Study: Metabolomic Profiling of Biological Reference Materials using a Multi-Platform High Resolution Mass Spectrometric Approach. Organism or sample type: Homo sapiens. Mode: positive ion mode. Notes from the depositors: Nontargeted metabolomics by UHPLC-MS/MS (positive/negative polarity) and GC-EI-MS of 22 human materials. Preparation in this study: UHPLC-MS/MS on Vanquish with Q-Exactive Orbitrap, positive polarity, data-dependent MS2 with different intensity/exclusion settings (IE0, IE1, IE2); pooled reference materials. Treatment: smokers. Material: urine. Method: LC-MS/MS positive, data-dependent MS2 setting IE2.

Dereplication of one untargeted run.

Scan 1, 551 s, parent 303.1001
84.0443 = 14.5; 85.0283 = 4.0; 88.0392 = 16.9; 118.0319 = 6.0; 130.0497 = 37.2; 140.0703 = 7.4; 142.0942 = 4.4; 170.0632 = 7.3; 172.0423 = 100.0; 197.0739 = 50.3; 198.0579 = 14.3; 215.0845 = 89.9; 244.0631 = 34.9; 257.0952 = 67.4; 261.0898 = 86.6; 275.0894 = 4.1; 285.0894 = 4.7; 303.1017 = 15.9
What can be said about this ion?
Likely formula C12H18N2O5S ([M+H]+, ion C12H19N2O5S+). Likely class: Carboxylic acids and derivatives.
Peaks: 303.1017 precursor; 285.0894 C12H17N2O4S+ loss of H2O; 261.0898 C10H17N2O4S+ loss of C2H2O; 257.0952 C11H17N2O3S+ loss of CH2O2; 244.0631 C10H14NO4S+ loss of C2H5NO; 215.0845 C9H15N2O2S+ loss of C3H4O3; 198.0579 C9H12NO2S+; 197.0739 C9H13N2OS+; 172.0423 C7H10NO2S+; 170.0632 C8H12NOS+; 140.0703 C7H10NO2+; 130.0497 C5H8NO3+; 118.0319 C4H8NOS+; 88.0392 C3H6NO2+; 85.0283 C4H5O2+; 84.0443 C4H6NO+

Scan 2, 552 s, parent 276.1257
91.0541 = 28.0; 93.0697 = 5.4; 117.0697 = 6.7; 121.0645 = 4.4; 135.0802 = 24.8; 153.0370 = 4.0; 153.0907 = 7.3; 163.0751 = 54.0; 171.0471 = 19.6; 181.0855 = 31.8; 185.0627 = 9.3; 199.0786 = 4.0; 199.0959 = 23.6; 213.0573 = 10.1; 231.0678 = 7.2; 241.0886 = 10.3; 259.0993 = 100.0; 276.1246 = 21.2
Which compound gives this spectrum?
Ion formula C12H22NO4S+; adduct and structure open.
Peaks: 276.1246 precursor; 259.0993 C12H19O4S+ loss of NH3; 241.0886 C12H17O3S+ loss of H2O + NH3; 231.0678 C10H15O4S+ loss of C2H7N; 213.0573 C10H13O3S+ loss of C2H9NO; 199.0959 C10H15O4+ loss of C2H7NS; 199.0786 C10H15O2S+ loss of C2H7NO2; 185.0627 C9H13O2S+ loss of C3H9NO2; 181.0855 C10H13O3+ loss of C2H9NOS; 171.0471 C8H11O2S+; 163.0751 C10H11O2+; 153.0907 C9H13O2+; 135.0802 C9H11O+; 121.0645 C8H9O+; 117.0697 C9H9+; 93.0697 C7H9+; 91.0541 C7H7+

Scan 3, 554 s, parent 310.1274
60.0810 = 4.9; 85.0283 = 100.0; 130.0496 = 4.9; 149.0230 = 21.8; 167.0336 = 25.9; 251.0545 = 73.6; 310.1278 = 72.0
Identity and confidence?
Ion formula C15H20NO6+; adduct and structure open.
Peaks: 310.1278 precursor; 251.0545 C12H11O6+ loss of C3H9N; 167.0336 C8H7O4+; 149.0230 C8H5O3+; 130.0496 C5H8NO3+; 85.0283 C4H5O2+; 60.0810 C3H10N+

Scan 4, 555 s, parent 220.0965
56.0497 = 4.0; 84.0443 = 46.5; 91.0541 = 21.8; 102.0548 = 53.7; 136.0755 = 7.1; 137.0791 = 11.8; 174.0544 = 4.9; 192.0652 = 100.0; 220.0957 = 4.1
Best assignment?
Ion formula C12H14NO3+; adduct and structure open.
Peaks: 220.0957 precursor; 192.0652 C10H10NO3+ loss of C2H4; 174.0544 C10H8NO2+ loss of C2H6O; 136.0755 C8H10NO+ loss of C4H4O2; 102.0548 C4H8NO2+; 91.0541 C7H7+; 84.0443 C4H6NO+; 56.0497 C3H6N+

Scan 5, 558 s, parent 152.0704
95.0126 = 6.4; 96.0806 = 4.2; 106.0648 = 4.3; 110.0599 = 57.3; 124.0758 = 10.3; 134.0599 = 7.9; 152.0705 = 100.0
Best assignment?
No confident match or formula.

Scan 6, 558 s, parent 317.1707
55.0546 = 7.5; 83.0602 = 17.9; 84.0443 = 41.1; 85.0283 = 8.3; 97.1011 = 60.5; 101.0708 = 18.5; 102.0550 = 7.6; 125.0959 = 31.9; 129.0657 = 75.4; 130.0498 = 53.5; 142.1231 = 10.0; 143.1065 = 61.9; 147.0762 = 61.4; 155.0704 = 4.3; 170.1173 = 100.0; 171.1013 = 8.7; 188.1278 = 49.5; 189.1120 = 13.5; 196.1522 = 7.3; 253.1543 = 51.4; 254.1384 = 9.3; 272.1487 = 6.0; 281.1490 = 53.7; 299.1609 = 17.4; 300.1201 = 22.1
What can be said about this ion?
Likely formula C14H24N2O6 ([M+H]+, ion C14H25N2O6+). Likely class: Carboxylic acids and derivatives.
Peaks: 281.1490 C14H21N2O4+ loss of 2 H2O; 272.1487 C13H22NO5+ loss of CH3NO; 254.1384 C13H20NO4+ loss of CH5NO2; 253.1543 C13H21N2O3+ loss of CH2O2 + H2O; 189.1120 C9H17O4+; 188.1278 C9H18NO3+; 171.1013 C9H15O3+; 170.1173 C9H16NO2+; 155.0704 C8H11O3+; 147.0762 C5H11N2O3+; 143.1065 C8H15O2+; 142.1231 C8H16NO+; 130.0498 C5H8NO3+; 129.0657 C5H9N2O2+; 125.0959 C8H13O+; 102.0550 C4H8NO2+; 101.0708 C4H9N2O+; 97.1011 C7H13+; 85.0283 C4H5O2+; 84.0443 C4H6NO+; 83.0602 C4H7N2+; 55.0546 C4H7+
Structure candidates for C14H24N2O6 [M+H]+, most likely first: NC(=O)CCC(NC(=O)CCCCCCCC(=O)O)C(=O)O (in silico): 0.20; not listed: 0.80

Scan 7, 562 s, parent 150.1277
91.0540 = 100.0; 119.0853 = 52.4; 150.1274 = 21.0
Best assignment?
Ion formula C10H16N+; adduct and structure open. Likely class: Benzene and substituted derivatives.
Peaks: 150.1274 precursor; 119.0853 C9H11+ loss of CH5N; 91.0540 C7H7+ loss of C3H9N

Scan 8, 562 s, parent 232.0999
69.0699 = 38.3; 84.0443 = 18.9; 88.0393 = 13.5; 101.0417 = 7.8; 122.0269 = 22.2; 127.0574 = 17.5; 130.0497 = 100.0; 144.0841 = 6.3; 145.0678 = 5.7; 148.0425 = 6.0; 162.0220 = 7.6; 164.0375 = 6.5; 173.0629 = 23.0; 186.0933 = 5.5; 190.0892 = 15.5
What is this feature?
Likely formula C10H17NO3S ([M+H]+, ion C10H18NO3S+). Likely class: Carboxylic acids and derivatives.
Peaks: 190.0892 C8H16NO2S+ loss of C2H2O; 173.0629 C8H13O2S+ loss of C2H5NO; 164.0375 C5H10NO3S+ loss of C5H8; 162.0220 C5H8NO3S+ loss of C5H10; 148.0425 C5H10NO2S+ loss of C5H8O; 145.0678 C7H13OS+ loss of C3H5NO2; 144.0841 C7H14NS+ loss of C3H4O3; 130.0497 C5H8NO3+; 127.0574 C7H11S+; 122.0269 C3H8NO2S+; 101.0417 C5H9S+; 88.0393 C3H6NO2+; 84.0443 C4H6NO+; 69.0699 C5H9+

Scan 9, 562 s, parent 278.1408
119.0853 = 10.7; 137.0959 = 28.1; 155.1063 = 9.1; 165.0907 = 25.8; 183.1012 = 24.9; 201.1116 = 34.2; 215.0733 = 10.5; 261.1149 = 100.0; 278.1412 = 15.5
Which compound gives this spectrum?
Likely formula C12H20O4S ([M+NH4]+, ion C12H24NO4S+).
Peaks: 278.1412 precursor; 261.1149 C12H21O4S+ loss of NH3; 215.0733 C10H15O3S+ loss of C2H9NO; 201.1116 C10H17O4+ loss of C2H7NS; 183.1012 C10H15O3+ loss of C2H9NOS; 165.0907 C10H13O2+; 155.1063 C9H15O2+; 137.0959 C9H13O+; 119.0853 C9H11+

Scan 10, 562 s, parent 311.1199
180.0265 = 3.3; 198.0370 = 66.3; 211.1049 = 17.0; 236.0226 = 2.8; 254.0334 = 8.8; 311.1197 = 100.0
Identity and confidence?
No annotation.

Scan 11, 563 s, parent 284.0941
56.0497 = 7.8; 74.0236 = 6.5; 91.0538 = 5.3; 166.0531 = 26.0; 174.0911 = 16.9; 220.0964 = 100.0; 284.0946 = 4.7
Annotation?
Likely formula C13H17NO4S ([M+H]+, ion C13H18NO4S+). Likely class: Carboxylic acids and derivatives.
Peaks: 284.0946 precursor; 220.0964 C12H14NO3+ loss of CH4OS; 174.0911 C11H12NO+; 166.0531 C5H12NO3S+; 91.0538 C7H7+; 74.0236 C2H4NO2+; 56.0497 C3H6N+
Structure candidates for C13H17NO4S [M+H]+, most likely first: 4-methylsulfinyl-2-[(2-phenylacetyl)amino]butanoic acid, CS(=O)CCC(NC(=O)Cc1ccccc1)C(=O)O (in silico): 0.22; not listed: 0.78

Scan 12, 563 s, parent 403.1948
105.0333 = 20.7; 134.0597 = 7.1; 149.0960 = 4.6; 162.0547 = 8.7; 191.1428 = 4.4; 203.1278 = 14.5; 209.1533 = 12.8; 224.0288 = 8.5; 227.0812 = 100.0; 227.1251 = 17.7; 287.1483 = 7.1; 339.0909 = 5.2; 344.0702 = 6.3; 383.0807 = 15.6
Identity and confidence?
No confident match or formula.

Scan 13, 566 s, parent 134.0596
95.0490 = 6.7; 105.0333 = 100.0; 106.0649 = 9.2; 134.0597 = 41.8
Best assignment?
Ion formula C8H8NO+; adduct and structure open.
Peaks: 134.0597 precursor; 106.0649 C7H8N+ loss of CO; 105.0333 C7H5O+ loss of CH3N; 95.0490 C6H7O+ loss of C2HN

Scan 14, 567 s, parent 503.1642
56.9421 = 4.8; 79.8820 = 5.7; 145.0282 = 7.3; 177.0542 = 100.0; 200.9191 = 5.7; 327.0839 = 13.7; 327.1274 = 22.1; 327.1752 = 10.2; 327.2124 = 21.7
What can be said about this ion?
Unassigned.

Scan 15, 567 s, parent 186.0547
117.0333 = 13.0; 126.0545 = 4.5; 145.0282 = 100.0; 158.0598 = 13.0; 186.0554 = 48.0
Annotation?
Ion formula C11H8NO2+; adduct and structure open.
Peaks: 186.0554 precursor; 158.0598 C10H8NO+ loss of CO; 145.0282 C9H5O2+ loss of C2H3N; 117.0333 C8H5O+ loss of C3H3NO

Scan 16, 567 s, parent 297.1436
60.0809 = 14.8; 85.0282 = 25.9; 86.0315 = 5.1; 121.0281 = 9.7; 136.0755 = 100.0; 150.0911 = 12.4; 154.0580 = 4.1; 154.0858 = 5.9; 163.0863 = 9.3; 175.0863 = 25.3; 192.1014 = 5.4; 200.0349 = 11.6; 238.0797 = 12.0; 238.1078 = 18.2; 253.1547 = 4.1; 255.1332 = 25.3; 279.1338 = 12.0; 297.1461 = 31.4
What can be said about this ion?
Likely formula C14H20N2O5 ([M+H]+, ion C14H21N2O5+).
Peaks: 297.1461 precursor; 279.1338 C14H19N2O4+ loss of H2O; 255.1332 C12H19N2O4+ loss of C2H2O; 253.1547 C13H21N2O3+ loss of CO2; 238.1078 C12H16NO4+ loss of C2H5NO; 192.1014 C11H14NO2+; 175.0863 C10H11N2O+; 163.0863 C9H11N2O+; 154.0858 C8H12NO2+; 150.0911 C9H12NO+; 136.0755 C8H10NO+; 121.0281 C7H5O2+; 85.0282 C4H5O2+; 60.0809 C3H10N+

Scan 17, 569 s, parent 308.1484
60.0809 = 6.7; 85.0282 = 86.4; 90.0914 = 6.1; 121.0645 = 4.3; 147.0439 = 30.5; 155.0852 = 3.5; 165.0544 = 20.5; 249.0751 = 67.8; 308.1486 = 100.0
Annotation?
Ion formula C16H22NO5+; adduct and structure open.
Peaks: 308.1486 precursor; 249.0751 C13H13O5+ loss of C3H9N; 165.0544 C9H9O3+; 155.0852 C12H11+; 147.0439 C9H7O2+; 121.0645 C8H9O+; 90.0914 C4H12NO+; 85.0282 C4H5O2+; 60.0809 C3H10N+

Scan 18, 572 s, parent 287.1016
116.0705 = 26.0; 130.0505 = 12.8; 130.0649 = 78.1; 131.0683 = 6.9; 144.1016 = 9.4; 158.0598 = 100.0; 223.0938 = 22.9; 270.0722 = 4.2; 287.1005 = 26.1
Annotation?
Formula only (level 4): C15H14N2O4, [M+H]+.
Peaks: 287.1005 precursor; 158.0598 C10H8NO+; 130.0649 C9H8N+; 130.0505 C5H8NO3+; 116.0705 C5H10NO2+
